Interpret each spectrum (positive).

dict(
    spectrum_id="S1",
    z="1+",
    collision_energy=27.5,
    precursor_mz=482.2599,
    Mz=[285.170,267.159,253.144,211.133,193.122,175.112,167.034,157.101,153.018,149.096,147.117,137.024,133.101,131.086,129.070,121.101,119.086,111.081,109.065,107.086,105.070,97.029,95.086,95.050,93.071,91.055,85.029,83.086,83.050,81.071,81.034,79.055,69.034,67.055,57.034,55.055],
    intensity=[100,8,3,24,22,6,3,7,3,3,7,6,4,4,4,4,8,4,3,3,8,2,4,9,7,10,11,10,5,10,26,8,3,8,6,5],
    ion=["C15H25O5+","","","C12H19O3+","C12H17O2+","C12H15O+","","C12H13+","","","C11H15+","C7H5O3+","C10H13+","C10H11+","","C9H13+","C9H11+","C7H11O+","","","C8H9+","","","C6H7O+","C7H9+","C7H7+","C4H5O2+","C6H11+","C5H7O+","C6H9+","C5H5O+","C6H7+","","C5H7+","C3H5O+","C4H7+"]
)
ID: Ion C21H40NO11+, likely [M+NH4]+ of C21H36O11; structure open.

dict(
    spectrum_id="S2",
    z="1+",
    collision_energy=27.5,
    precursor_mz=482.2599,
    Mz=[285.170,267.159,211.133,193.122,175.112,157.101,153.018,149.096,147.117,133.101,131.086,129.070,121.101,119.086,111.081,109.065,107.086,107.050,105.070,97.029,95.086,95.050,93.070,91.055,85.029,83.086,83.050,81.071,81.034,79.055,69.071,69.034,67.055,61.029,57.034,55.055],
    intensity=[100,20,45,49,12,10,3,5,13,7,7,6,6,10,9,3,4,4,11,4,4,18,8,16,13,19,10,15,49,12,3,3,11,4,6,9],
    ion=["C15H25O5+","","C12H19O3+","C12H17O2+","C12H15O+","C12H13+","","C10H13O+","C11H15+","C10H13+","C10H11+","C10H9+","C9H13+","C9H11+","C7H11O+","","","C7H7O+","C8H9+","","C7H11+","C6H7O+","C7H9+","C7H7+","C4H5O2+","C6H11+","C5H7O+","C6H9+","C5H5O+","C6H7+","","","C5H7+","","C3H5O+","C4H7+"]
)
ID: Ion C21H40NO11+, likely [M+NH4]+ of C21H36O11; structure open.

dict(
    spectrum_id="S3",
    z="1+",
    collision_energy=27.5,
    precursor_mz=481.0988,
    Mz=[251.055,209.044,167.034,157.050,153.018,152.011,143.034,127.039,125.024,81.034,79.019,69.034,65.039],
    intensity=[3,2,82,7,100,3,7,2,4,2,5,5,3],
    ion=["","","C8H7O4+","C7H9O4+","C7H5O4+","","C6H7O4+","","","","C5H3O+","C4H5O+",""]
)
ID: Composition C21H21O13+; not identified further.

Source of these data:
Organism listed for the study: Bergenia purpurascens
MS platform: Q Exactive
Title: Reference metabolome of Bergenia purpurascens, several tissues, redundant spectra removed
